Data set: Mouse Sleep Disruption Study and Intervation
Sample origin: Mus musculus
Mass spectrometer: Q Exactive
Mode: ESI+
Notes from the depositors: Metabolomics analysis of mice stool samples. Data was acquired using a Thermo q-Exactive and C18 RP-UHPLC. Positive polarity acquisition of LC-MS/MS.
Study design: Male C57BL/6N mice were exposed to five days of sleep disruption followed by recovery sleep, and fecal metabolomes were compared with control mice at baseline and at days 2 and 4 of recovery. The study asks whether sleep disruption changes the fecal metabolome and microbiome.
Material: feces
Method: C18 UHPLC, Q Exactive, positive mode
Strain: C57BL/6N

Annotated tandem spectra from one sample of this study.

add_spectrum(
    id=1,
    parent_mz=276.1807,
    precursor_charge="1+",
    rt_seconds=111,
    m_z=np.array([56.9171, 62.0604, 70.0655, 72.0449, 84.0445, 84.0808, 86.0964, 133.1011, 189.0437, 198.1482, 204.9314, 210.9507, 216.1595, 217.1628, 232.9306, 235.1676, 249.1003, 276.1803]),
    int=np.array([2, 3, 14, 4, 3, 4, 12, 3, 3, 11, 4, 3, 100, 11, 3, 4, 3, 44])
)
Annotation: Likely formula C13H25NO5 ([M+H]+, ion C13H26NO5+).
Peak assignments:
  276.1803 precursor
  216.1595 C11H22NO3+ loss of C2H4O2
  198.1482 C11H20NO2+ loss of C2H6O3
  86.0964 C5H12N+
  84.0808 C5H10N+
  70.0655 C4H8N+

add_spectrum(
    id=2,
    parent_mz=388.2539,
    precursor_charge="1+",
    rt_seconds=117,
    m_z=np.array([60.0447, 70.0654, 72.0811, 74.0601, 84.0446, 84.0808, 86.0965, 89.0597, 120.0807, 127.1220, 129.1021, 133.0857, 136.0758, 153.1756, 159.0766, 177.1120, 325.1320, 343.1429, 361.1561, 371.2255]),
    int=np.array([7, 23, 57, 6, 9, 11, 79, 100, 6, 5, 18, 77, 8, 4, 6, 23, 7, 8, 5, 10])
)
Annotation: The ion is C16H38NO9+. Class: Organooxygen compounds.
Peak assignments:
  371.2255 C16H35O9+ loss of NH3
  177.1120 C8H17O4+
  133.0857 C6H13O3+
  89.0597 C4H9O2+

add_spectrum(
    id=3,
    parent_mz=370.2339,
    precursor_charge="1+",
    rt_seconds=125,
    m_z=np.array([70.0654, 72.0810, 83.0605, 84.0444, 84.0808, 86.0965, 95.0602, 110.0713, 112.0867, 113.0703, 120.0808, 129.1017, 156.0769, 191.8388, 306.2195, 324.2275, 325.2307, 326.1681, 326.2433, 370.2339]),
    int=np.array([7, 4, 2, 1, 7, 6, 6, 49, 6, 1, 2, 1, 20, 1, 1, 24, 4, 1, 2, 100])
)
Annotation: Ion formula probably C18H32N3O5+. Class: Carboxylic acids and derivatives.
Peak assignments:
  370.2339 precursor
  324.2275 C17H30N3O3+ loss of CH2O2
  156.0769 C6H10N3O2+
  112.0867 C5H10N3+
  110.0713 C5H8N3+
  95.0602 C5H7N2+
  86.0965 C5H12N+
  84.0808 C5H10N+
  72.0810 C4H10N+
  70.0654 C4H8N+

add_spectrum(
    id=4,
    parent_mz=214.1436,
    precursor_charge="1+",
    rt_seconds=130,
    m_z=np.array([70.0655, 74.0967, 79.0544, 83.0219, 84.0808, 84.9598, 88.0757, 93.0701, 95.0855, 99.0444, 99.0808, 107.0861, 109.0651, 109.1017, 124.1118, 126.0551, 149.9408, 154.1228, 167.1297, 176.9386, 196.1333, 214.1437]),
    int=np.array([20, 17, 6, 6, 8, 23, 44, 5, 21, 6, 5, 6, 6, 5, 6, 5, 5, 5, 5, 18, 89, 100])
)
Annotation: The ion is C11H20NO3+.
Peak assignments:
  214.1437 precursor
  196.1333 C11H18NO2+ loss of H2O
  154.1228 C9H16NO+ loss of C2H4O2
  126.0551 C6H8NO2+ loss of C5H12O
  124.1118 C8H14N+ loss of C3H6O3
  109.1017 C8H13+
  109.0651 C7H9O+
  107.0861 C8H11+
  99.0808 C6H11O+
  99.0444 C5H7O2+
  95.0855 C7H11+
  93.0701 C7H9+
  88.0757 C4H10NO+
  84.0808 C5H10N+
  79.0544 C6H7+
  74.0967 C4H12N+
  70.0655 C4H8N+

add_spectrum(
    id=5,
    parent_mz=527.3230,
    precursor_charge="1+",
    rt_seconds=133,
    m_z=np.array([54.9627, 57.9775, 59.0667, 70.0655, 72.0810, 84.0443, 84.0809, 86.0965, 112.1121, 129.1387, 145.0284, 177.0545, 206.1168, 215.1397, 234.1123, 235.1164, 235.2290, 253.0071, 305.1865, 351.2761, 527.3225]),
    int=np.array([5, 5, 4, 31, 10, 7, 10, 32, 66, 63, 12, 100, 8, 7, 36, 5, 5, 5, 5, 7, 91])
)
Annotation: Likely formula C29H42N4O5 ([M+H]+, ion C29H43N4O5+).
Peak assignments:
  527.3225 precursor
  351.2761 C19H35N4O2+
  305.1865 C17H25N2O3+
  234.1123 C13H16NO3+
  215.1397 C10H19N2O3+
  206.1168 C12H16NO2+
  177.0545 C10H9O3+
  145.0284 C9H5O2+
  129.1387 C7H17N2+
  112.1121 C7H14N+
  86.0965 C5H12N+
  84.0809 C5H10N+
  84.0443 C4H6NO+
  72.0810 C4H10N+
  70.0655 C4H8N+

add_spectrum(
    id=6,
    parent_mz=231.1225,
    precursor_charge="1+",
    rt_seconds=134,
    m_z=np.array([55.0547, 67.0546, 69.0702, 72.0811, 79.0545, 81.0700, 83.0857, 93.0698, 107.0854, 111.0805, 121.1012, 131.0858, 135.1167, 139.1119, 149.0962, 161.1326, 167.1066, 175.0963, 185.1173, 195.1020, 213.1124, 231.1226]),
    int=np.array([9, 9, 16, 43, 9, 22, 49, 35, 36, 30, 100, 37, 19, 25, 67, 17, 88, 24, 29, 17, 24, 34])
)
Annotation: The ion is C11H19O5+.
Peak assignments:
  231.1226 precursor
  213.1124 C11H17O4+ loss of H2O
  195.1020 C11H15O3+ loss of 2 H2O
  185.1173 C10H17O3+ loss of CH2O2
  175.0963 C8H15O4+ loss of C3H4O
  167.1066 C10H15O2+ loss of CH2O2 + H2O
  149.0962 C10H13O+ loss of CH6O4
  139.1119 C9H15O+ loss of C2H4O4
  135.1167 C10H15+ loss of CH4O5
  131.0858 C10H11+
  121.1012 C9H13+
  111.0805 C7H11O+
  107.0854 C8H11+
  93.0698 C7H9+
  83.0857 C6H11+
  81.0700 C6H9+
  79.0545 C6H7+
  69.0702 C5H9+
  67.0546 C5H7+
  55.0547 C4H7+

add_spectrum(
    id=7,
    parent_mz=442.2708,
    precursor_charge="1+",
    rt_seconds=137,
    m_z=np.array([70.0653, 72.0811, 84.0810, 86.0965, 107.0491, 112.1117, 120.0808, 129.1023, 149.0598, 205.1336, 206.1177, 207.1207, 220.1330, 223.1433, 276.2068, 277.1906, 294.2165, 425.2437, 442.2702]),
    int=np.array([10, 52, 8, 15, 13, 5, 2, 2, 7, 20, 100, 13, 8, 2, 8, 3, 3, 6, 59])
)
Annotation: Likely formula C25H35N3O4 ([M+H]+, ion C25H36N3O4+).
Structure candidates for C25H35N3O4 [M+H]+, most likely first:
  17% NCCCCN(CCCNC(=O)CCc1ccc(O)cc1)C(=O)CCc1ccc(O)cc1 (in silico)
  3% O=C(CCc1ccc(O)cc1)NCCCCNCCCNC(=O)CCc1ccc(O)cc1 (in silico)
  80% none of these
Peak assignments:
  442.2702 precursor
  425.2437 C25H33N2O4+ loss of NH3
  276.2068 C16H26N3O+
  220.1330 C13H18NO2+
  206.1177 C12H16NO2+
  205.1336 C12H17N2O+
  149.0598 C9H9O2+
  112.1117 C7H14N+
  107.0491 C7H7O+
  86.0965 C5H12N+
  84.0810 C5H10N+
  72.0811 C4H10N+
  70.0653 C4H8N+

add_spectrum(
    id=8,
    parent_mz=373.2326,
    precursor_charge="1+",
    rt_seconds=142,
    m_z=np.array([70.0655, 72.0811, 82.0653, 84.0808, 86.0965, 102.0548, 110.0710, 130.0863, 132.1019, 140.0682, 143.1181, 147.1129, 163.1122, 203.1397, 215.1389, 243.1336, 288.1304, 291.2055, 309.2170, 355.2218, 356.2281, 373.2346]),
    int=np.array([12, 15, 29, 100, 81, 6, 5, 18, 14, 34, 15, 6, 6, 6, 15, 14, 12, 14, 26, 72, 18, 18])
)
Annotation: Ion formula probably C18H33N2O6+.
Peak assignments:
  373.2346 precursor
  355.2218 C18H31N2O5+ loss of H2O
  309.2170 C17H29N2O3+ loss of CH2O2 + H2O
  291.2055 C17H27N2O2+ loss of CH6O4
  288.1304 C12H20N2O6+•
  243.1336 C11H19N2O4+
  215.1389 C10H19N2O3+
  203.1397 C9H19N2O3+
  163.1122 C11H15O+
  147.1129 C6H15N2O2+
  143.1181 C7H15N2O+
  132.1019 C6H14NO2+
  130.0863 C6H12NO2+
  102.0548 C4H8NO2+
  86.0965 C5H12N+
  84.0808 C5H10N+
  82.0653 C5H8N+
  72.0811 C4H10N+
  70.0655 C4H8N+

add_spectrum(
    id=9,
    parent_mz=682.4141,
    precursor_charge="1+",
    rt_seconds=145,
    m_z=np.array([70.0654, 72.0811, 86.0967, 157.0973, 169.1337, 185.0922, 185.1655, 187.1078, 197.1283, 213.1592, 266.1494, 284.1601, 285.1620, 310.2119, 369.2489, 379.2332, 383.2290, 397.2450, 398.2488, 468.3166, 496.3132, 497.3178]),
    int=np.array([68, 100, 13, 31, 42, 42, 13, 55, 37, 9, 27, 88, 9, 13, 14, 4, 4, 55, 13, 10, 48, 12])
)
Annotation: Likely formula C32H55N7O9 ([M+H]+, ion C32H56N7O9+).
Peak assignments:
  496.3132 C24H42N5O6+
  310.2119 C16H28N3O3+
  266.1494 C13H20N3O3+
  213.1592 C11H21N2O2+
  197.1283 C10H17N2O2+
  187.1078 C8H15N2O3+
  185.1655 C10H21N2O+
  185.0922 C8H13N2O3+
  169.1337 C9H17N2O+
  157.0973 C7H13N2O2+
  86.0967 C5H12N+
  72.0811 C4H10N+
  70.0654 C4H8N+

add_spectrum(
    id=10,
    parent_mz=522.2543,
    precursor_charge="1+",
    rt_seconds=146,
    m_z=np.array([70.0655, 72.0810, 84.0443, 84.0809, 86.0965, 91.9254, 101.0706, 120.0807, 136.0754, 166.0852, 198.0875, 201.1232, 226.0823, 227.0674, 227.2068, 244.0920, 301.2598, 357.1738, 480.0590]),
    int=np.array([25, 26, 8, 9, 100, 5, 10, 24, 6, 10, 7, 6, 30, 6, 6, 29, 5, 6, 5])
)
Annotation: Likely formula C24H35N5O8 ([M+H]+, ion C24H36N5O8+).
Structure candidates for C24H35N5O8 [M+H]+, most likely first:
  13% CCC(C)C(NC(=O)C(CC(=O)O)NC(=O)C(N)CCC(N)=O)C(=O)NC(Cc1ccccc1)C(=O)O (in silico)
  87% none of these
Peak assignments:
  244.0920 C9H14N3O5+
  227.0674 C9H11N2O5+
  226.0823 C9H12N3O4+
  201.1232 C9H17N2O3+
  198.0875 C8H12N3O3+
  136.0754 C8H10NO+
  120.0807 C8H10N+
  101.0706 C4H9N2O+
  86.0965 C5H12N+
  84.0809 C5H10N+
  84.0443 C4H6NO+
  72.0810 C4H10N+
  70.0655 C4H8N+

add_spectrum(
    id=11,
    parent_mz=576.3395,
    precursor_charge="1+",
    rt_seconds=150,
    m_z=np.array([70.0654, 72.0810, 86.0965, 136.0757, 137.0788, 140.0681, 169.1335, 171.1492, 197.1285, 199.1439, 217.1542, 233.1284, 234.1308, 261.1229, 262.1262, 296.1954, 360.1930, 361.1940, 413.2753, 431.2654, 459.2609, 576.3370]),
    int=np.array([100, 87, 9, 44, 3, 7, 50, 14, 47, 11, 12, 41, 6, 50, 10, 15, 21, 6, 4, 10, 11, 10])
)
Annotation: Likely formula C29H45N5O7 ([M+H]+, ion C29H46N5O7+).
Structure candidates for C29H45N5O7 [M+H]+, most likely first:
  22% CC(C)C(NC(=O)C(NC(=O)C(NC(=O)C1CCCN1C(=O)C(N)Cc1ccc(O)cc1)C(C)C)C(C)C)C(=O)O (in silico)
  78% none of these
Peak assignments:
  576.3370 precursor
  459.2609 C24H35N4O5+
  431.2654 C23H35N4O4+
  296.1954 C15H26N3O3+
  261.1229 C14H17N2O3+
  233.1284 C13H17N2O2+
  217.1542 C10H21N2O3+
  199.1439 C10H19N2O2+
  197.1285 C10H17N2O2+
  171.1492 C9H19N2O+
  169.1335 C9H17N2O+
  136.0757 C8H10NO+
  86.0965 C5H12N+
  72.0810 C4H10N+
  70.0654 C4H8N+

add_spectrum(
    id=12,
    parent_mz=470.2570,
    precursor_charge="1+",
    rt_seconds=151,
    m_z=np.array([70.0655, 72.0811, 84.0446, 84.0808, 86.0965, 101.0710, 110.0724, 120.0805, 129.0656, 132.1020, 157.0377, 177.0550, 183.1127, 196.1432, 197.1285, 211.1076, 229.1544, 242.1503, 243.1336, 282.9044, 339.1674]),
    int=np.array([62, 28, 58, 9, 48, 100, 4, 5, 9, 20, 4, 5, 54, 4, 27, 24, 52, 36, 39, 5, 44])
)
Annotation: Likely formula C21H35N5O7 ([M+H]+, ion C21H36N5O7+).
Peak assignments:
  339.1674 C15H23N4O5+
  243.1336 C11H19N2O4+
  242.1503 C11H20N3O3+
  229.1544 C11H21N2O3+
  211.1076 C10H15N2O3+
  197.1285 C10H17N2O2+
  196.1432 C10H18N3O+
  183.1127 C9H15N2O2+
  177.0550 C10H9O3+
  132.1020 C6H14NO2+
  129.0656 C5H9N2O2+
  120.0805 C8H10N+
  101.0710 C4H9N2O+
  86.0965 C5H12N+
  84.0808 C5H10N+
  84.0446 C4H6NO+
  72.0811 C4H10N+
  70.0655 C4H8N+

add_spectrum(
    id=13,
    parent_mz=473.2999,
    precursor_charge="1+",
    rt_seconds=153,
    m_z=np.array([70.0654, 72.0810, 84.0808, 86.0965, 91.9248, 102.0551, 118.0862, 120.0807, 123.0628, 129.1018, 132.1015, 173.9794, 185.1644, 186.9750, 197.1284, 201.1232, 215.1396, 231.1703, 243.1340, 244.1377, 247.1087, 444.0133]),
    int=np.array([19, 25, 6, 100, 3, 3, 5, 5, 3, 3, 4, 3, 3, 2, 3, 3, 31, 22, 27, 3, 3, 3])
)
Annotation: The ion is C22H41N4O7+.
Peak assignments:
  243.1340 C11H19N2O4+
  231.1703 C11H23N2O3+
  215.1396 C10H19N2O3+
  132.1015 C6H14NO2+
  120.0807 C8H10N+
  118.0862 C5H12NO2+
  86.0965 C5H12N+
  84.0808 C5H10N+
  72.0810 C4H10N+
  70.0654 C4H8N+

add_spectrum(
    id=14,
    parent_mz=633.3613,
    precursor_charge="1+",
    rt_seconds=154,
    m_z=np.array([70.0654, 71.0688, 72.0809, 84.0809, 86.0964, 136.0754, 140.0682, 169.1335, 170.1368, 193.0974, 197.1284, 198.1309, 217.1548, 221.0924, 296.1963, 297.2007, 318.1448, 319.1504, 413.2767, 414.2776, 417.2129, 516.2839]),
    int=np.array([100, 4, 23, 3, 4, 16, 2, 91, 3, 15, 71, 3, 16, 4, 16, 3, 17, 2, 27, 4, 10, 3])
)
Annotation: Likely formula C31H48N6O8 ([M+H]+, ion C31H49N6O8+).
Structure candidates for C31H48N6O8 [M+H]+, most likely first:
  22% CC(C)C(NC(=O)C(NC(=O)C(NC(=O)C1CCCN1C(=O)C(Cc1ccc(O)cc1)NC(=O)CN)C(C)C)C(C)C)C(=O)O (in silico)
  78% none of these
Peak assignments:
  417.2129 C21H29N4O5+
  413.2767 C20H37N4O5+
  318.1448 C16H20N3O4+
  296.1963 C15H26N3O3+
  217.1548 C10H21N2O3+
  197.1284 C10H17N2O2+
  193.0974 C10H13N2O2+
  169.1335 C9H17N2O+
  136.0754 C8H10NO+
  86.0964 C5H12N+
  72.0809 C4H10N+
  70.0654 C4H8N+

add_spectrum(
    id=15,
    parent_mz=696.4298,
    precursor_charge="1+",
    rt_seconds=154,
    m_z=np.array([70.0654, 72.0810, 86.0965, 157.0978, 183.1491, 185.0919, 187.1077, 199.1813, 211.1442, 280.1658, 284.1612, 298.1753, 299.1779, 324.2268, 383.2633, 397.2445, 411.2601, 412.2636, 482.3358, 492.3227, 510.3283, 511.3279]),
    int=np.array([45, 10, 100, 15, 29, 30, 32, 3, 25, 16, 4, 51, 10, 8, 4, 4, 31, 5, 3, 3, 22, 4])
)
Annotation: Likely formula C33H57N7O9 ([M+H]+, ion C33H58N7O9+).
Peak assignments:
  510.3283 C25H44N5O6+
  298.1753 C14H24N3O4+
  280.1658 C14H22N3O3+
  211.1442 C11H19N2O2+
  187.1077 C8H15N2O3+
  185.0919 C8H13N2O3+
  183.1491 C10H19N2O+
  157.0978 C7H13N2O2+
  86.0965 C5H12N+
  72.0810 C4H10N+
  70.0654 C4H8N+

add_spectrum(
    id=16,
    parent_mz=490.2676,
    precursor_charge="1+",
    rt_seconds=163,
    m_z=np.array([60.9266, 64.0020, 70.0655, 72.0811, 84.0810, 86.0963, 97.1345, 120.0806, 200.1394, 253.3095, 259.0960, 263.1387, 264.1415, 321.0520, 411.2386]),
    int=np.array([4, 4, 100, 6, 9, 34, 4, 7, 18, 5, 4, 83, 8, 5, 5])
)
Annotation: Likely formula C24H35N5O6 ([M+H]+, ion C24H36N5O6+).
Structure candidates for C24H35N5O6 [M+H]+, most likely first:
  17% CCC(C)C(NC(=O)C(N)CC(N)=O)C(=O)N1CCCC1C(=O)NC(Cc1ccccc1)C(=O)O (in silico)
  83% none of these
Peak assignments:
  411.2386 C23H31N4O3+ loss of CH5NO3
  263.1387 C14H19N2O3+
  200.1394 C9H18N3O2+
  120.0806 C8H10N+
  86.0963 C5H12N+
  84.0810 C5H10N+
  72.0811 C4H10N+
  70.0655 C4H8N+

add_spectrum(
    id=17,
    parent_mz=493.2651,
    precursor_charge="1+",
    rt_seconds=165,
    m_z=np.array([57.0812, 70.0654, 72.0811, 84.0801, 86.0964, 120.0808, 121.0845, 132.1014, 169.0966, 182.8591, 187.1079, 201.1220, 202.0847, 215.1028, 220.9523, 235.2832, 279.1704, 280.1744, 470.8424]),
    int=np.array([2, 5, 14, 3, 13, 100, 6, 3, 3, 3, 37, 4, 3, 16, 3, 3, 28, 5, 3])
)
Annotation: Likely formula C24H36N4O7 ([M+H]+, ion C24H37N4O7+).
Peak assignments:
  279.1704 C15H23N2O3+
  215.1028 C9H15N2O4+
  187.1079 C8H15N2O3+
  120.0808 C8H10N+
  86.0964 C5H12N+
  72.0811 C4H10N+
  70.0654 C4H8N+

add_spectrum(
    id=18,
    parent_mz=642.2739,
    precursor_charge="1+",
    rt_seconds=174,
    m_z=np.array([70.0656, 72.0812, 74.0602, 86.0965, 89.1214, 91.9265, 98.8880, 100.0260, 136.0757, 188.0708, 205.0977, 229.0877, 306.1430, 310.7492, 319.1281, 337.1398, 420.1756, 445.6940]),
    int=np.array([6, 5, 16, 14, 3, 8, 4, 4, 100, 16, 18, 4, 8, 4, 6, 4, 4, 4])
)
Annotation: Likely formula C31H39N5O10 ([M+H]+, ion C31H40N5O10+).
Structure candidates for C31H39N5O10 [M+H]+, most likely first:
  21% CC(O)C(=O)NC(C(=O)NC(Cc1ccc(O)cc1)C(=O)NC(C(=O)NC(Cc1c[nH]c2ccccc12)C(=O)O)C(C)O)C(C)O (in silico)
  79% none of these
Peak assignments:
  420.1756 C20H26N3O7+
  337.1398 C16H21N2O6+
  319.1281 C16H19N2O5+
  306.1430 C15H20N3O4+
  205.0977 C11H13N2O2+
  188.0708 C11H10NO2+
  136.0757 C8H10NO+
  86.0965 C5H12N+
  74.0602 C3H8NO+
  72.0812 C4H10N+
  70.0656 C4H8N+

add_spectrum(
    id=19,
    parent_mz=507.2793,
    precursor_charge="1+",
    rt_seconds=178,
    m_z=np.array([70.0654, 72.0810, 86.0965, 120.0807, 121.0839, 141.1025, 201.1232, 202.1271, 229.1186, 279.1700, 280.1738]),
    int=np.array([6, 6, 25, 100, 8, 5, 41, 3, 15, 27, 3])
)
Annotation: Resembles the [M+H]+ spectrum of Glu-Val-Phe (CC(C)C(NC(=O)C(N)CCC(=O)O)C(=O)NC(Cc1ccccc1)C(=O)O, m/z 394.1973); the precursor differs by +C6H11NO. 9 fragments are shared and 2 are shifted. That gives C25H38N4O7 ([M+H]+). The scaffold is a hypothesis.
Peak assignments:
  279.1700 C15H23N2O3+
  229.1186 C10H17N2O4+
  201.1232 C9H17N2O3+
  120.0807 C8H10N+
  86.0965 C5H12N+
  72.0810 C4H10N+
  70.0654 C4H8N+

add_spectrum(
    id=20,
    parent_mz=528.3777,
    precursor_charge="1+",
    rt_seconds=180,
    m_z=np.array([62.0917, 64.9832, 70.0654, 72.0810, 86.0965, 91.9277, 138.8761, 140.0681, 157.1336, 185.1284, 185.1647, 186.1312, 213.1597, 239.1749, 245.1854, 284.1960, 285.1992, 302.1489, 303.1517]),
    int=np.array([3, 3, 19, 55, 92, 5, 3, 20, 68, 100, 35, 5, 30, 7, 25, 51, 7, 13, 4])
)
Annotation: Likely formula C26H49N5O6 ([M+H]+, ion C26H50N5O6+).
Peak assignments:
  302.1489 C13H22N2O6+•
  284.1960 C14H26N3O3+
  245.1854 C12H25N2O3+
  239.1749 C13H23N2O2+
  213.1597 C11H21N2O2+
  185.1647 C10H21N2O+
  185.1284 C9H17N2O2+
  157.1336 C8H17N2O+
  86.0965 C5H12N+
  72.0810 C4H10N+
  70.0654 C4H8N+

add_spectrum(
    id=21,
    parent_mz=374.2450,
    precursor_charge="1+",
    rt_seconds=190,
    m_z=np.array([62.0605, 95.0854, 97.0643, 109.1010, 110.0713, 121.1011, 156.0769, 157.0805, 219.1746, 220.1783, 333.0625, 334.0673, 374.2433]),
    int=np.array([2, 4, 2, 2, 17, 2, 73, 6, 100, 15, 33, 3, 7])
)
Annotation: Likely formula C21H31N3O3 ([M+H]+, ion C21H32N3O3+). Class: Carboxylic acids and derivatives.
Structure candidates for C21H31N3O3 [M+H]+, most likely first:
  20% CC(C)(C)c1cc(CNC(Cc2cnc[nH]2)C(=O)O)cc(C(C)(C)C)c1O (in silico)
  80% none of these
Peak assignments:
  374.2433 precursor
  219.1746 C15H23O+
  156.0769 C6H10N3O2+
  110.0713 C5H8N3+
  95.0854 C7H11+

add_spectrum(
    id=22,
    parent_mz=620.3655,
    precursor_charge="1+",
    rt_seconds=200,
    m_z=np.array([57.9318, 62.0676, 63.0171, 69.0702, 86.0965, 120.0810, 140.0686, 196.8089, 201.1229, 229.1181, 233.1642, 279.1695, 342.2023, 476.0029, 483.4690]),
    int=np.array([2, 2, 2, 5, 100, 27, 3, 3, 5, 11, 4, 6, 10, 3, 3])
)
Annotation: Likely formula C31H49N5O8 ([M+H]+, ion C31H50N5O8+).
Peak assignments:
  342.2023 C16H28N3O5+
  279.1695 C15H23N2O3+
  229.1181 C10H17N2O4+
  201.1229 C9H17N2O3+
  120.0810 C8H10N+
  86.0965 C5H12N+
  69.0702 C5H9+

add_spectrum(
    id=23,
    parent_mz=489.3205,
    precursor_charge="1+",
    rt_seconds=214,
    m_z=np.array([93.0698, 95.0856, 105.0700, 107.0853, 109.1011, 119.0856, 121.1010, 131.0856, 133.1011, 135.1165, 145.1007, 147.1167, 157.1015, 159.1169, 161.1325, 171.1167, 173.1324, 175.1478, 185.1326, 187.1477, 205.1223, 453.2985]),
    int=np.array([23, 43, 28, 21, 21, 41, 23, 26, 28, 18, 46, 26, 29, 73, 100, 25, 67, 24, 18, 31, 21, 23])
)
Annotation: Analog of 11-Anhydro-16-oxoalisol A (CC(CC(O)C(O)C(C)(C)O)C1=C2C=CC3C4(C)CCC(=O)C(C)(C)C4CCC3(C)C2(C)CC1=O); mass difference +1.9793, +O -CH2. 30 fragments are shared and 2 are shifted. Formula C29H44O6, [M+H]+. The scaffold is a hypothesis.
Peak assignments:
  205.1223 C13H17O2+
  187.1477 C14H19+
  185.1326 C14H17+
  173.1324 C13H17+
  171.1167 C13H15+
  161.1325 C12H17+
  159.1169 C12H15+
  157.1015 C12H13+
  147.1167 C11H15+
  145.1007 C11H13+
  135.1165 C10H15+
  133.1011 C10H13+
  131.0856 C10H11+
  121.1010 C9H13+
  119.0856 C9H11+
  109.1011 C8H13+
  107.0853 C8H11+
  105.0700 C8H9+
  95.0856 C7H11+
  93.0698 C7H9+

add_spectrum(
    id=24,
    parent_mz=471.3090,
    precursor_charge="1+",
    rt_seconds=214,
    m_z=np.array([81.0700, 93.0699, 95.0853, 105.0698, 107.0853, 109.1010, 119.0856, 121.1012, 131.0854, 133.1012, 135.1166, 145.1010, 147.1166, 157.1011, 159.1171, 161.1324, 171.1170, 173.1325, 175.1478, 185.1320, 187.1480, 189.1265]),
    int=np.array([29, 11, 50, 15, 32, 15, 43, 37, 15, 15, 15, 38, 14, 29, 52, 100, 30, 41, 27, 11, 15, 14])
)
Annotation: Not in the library, but it fragments like Gamabufotalin (CC12CCC(O)CC1CCC1C2C(O)CC2(C)C(c3ccc(=O)oc3)CCC12O) offset by +68.0626 = +C5H8. (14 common, 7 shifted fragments) So [M+H]+ of C29H42O5. The link is tentative.
Peak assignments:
  187.1480 C14H19+
  185.1320 C14H17+
  175.1478 C13H19+
  173.1325 C13H17+
  171.1170 C13H15+
  161.1324 C12H17+
  159.1171 C12H15+
  157.1011 C12H13+
  147.1166 C11H15+
  145.1010 C11H13+
  135.1166 C10H15+
  133.1012 C10H13+
  131.0854 C10H11+
  121.1012 C9H13+
  119.0856 C9H11+
  109.1010 C8H13+
  107.0853 C8H11+
  105.0698 C8H9+
  95.0853 C7H11+
  93.0699 C7H9+
  81.0700 C6H9+

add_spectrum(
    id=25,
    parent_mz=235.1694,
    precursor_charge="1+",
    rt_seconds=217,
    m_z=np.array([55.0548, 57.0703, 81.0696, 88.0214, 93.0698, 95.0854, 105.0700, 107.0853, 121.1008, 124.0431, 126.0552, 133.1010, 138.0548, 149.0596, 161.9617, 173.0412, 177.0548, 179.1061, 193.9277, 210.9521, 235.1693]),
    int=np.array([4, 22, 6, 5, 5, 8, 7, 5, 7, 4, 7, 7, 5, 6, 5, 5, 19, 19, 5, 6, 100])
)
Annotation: The ion is C15H23O2+.
Peak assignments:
  235.1693 precursor
  179.1061 C11H15O2+ loss of C4H8
  149.0596 C9H9O2+ loss of C6H14
  133.1010 C10H13+
  121.1008 C9H13+
  107.0853 C8H11+
  105.0700 C8H9+
  95.0854 C7H11+
  93.0698 C7H9+
  81.0696 C6H9+
  57.0703 C4H9+
  55.0548 C4H7+
